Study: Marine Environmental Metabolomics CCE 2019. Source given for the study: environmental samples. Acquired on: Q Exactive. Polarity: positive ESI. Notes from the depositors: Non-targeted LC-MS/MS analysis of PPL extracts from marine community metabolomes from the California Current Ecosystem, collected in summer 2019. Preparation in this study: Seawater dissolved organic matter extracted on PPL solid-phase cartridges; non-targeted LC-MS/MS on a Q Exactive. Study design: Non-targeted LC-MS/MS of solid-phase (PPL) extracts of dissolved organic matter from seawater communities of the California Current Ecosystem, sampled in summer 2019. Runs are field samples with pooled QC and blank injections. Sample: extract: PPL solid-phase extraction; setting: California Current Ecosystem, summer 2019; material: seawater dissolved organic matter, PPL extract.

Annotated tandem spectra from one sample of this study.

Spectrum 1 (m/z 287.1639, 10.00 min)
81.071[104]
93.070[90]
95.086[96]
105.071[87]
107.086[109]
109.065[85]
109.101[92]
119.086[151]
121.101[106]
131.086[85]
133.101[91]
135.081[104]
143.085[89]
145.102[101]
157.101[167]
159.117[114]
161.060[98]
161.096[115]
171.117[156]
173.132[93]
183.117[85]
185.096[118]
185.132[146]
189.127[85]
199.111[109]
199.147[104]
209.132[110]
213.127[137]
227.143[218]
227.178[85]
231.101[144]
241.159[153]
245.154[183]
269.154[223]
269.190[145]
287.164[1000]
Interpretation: Assigned ions: 269.154 C18H21O2+, 245.154 C16H21O2+, 241.159 C17H21O+, 227.143 C16H19O+, 171.117 C13H15+, 157.101 C12H13+. The ion is C18H23O3+.

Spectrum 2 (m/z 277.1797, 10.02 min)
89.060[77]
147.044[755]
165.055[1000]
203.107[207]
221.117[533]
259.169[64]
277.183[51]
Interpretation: Fragment formulas: 259.169 C17H23O2+, 221.117 C13H17O3+, 203.107 C13H15O2+, 165.055 C9H9O3+, 147.044 C9H7O2+. The ion is C17H25O3+.

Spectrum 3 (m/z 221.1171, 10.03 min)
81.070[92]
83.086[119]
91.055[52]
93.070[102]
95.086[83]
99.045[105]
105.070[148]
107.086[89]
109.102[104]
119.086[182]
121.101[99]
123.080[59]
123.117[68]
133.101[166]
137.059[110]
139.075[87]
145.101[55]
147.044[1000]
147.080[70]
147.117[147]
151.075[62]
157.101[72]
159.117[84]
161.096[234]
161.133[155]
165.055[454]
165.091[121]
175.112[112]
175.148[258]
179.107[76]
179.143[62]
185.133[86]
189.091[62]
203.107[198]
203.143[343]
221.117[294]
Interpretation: Peaks explained: 165.055 C9H9O3+, 147.044 C9H7O2+. C13H17O3+; most likely C13H16O3 as [M+H]+. No structure assigned.

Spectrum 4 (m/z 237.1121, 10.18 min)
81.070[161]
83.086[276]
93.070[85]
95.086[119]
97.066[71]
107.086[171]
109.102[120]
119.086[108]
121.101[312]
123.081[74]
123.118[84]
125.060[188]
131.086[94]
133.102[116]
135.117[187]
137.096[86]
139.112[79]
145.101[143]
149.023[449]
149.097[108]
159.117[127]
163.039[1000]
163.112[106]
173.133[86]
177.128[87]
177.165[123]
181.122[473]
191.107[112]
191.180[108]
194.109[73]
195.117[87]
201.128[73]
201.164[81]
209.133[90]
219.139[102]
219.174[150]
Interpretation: The ion is C13H17O4+.

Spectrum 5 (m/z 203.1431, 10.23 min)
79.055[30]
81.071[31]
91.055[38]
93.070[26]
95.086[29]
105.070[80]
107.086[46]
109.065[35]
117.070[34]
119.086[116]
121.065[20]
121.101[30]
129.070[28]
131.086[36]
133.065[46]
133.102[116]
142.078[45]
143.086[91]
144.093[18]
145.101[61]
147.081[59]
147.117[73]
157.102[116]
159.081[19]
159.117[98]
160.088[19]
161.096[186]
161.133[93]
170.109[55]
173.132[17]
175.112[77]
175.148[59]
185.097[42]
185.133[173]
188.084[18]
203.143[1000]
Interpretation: The ion is C14H19O+.

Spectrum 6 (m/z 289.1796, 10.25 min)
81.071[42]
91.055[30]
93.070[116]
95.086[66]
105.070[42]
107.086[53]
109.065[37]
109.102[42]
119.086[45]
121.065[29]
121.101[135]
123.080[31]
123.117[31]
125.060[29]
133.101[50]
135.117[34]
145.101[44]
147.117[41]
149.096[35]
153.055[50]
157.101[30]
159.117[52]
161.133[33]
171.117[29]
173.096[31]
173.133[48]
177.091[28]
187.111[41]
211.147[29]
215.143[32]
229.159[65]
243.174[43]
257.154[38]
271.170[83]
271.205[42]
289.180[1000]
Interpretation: The ion is C18H25O3+.

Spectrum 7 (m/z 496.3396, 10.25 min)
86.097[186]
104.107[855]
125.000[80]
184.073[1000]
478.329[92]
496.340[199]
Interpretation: LPC 16:0, C24H50NO7P, [M+H]+; lysophosphatidylcholine by its class-specific fragments.

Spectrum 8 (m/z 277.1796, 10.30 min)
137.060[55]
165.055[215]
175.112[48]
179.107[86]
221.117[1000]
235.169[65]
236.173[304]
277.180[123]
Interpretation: Fragments: 221.117 C13H17O3+, 165.055 C9H9O3+. The ion is C17H25O3+.

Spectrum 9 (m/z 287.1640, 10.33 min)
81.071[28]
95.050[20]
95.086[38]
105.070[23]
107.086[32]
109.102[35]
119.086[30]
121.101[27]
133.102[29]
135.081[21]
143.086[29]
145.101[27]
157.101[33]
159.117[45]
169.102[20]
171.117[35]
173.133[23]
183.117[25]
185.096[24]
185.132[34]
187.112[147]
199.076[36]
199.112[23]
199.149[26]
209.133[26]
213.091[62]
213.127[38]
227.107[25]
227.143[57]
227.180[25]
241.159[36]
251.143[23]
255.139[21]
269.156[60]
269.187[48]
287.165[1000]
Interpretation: The ion is C18H23O3+.

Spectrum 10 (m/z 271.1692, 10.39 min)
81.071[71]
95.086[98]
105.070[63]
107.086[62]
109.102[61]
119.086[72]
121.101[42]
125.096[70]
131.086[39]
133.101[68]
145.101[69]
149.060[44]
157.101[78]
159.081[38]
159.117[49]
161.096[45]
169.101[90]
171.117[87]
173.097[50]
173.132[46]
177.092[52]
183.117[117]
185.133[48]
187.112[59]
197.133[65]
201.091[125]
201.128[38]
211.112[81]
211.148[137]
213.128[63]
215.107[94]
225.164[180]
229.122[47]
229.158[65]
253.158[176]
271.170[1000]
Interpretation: The ion is C18H23O2+.

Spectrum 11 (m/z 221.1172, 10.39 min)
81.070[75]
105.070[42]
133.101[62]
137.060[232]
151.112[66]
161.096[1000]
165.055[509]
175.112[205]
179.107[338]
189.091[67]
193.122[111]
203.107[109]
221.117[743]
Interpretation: The ion is C13H17O3+.

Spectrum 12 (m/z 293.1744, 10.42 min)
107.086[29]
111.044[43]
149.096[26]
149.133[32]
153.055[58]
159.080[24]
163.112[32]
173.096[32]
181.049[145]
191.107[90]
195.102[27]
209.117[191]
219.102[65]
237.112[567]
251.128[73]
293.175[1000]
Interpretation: C17H25O4+; most likely C17H24O4 as [M+H]+. No structure assigned.

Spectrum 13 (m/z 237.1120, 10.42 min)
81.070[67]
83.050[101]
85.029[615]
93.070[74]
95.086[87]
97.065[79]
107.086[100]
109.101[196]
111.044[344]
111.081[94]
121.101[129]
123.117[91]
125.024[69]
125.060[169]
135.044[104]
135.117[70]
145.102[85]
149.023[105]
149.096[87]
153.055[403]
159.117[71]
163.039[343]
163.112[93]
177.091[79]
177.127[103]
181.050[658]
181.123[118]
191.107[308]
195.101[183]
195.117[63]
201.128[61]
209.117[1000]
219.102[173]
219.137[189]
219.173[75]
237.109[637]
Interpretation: The ion is C13H17O4+.

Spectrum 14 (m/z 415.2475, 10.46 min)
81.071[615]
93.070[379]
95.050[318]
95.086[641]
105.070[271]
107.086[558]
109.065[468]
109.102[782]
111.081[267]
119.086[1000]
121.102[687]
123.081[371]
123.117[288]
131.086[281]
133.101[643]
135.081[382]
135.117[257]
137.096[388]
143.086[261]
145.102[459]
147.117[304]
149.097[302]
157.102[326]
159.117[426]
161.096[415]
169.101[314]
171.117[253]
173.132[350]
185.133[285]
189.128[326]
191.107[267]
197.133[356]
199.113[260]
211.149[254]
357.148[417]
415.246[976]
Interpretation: Unassigned.

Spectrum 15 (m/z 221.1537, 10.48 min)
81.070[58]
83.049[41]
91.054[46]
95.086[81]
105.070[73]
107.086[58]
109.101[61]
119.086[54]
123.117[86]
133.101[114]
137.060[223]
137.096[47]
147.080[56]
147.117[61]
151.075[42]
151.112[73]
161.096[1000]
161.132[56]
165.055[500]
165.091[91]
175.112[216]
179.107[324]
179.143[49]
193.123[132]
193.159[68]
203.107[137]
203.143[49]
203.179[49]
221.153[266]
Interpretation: Fragment formulas: 193.123 C12H17O2+, 179.107 C11H15O2+, 175.112 C12H15O+, 161.096 C11H13O+, 137.060 C8H9O2+, 133.101 C10H13+. The ion is C14H21O2+.

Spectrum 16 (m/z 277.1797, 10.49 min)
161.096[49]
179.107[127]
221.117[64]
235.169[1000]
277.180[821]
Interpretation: The ion is C17H25O3+.

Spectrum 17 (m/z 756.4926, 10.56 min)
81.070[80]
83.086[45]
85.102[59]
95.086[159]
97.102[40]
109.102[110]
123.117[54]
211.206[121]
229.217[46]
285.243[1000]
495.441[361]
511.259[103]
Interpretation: Level 3: SQDG 14:0_14:0 | C37H70O12S | [M+NH4]+.

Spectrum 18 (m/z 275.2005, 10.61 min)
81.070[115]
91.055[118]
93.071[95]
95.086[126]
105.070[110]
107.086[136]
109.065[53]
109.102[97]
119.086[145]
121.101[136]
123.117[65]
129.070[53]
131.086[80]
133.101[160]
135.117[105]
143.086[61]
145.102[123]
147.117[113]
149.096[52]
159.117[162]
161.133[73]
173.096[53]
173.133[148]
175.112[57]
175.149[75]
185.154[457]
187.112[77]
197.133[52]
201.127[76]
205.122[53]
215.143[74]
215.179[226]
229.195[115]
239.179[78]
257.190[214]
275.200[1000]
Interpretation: The ion is C18H27O2+.
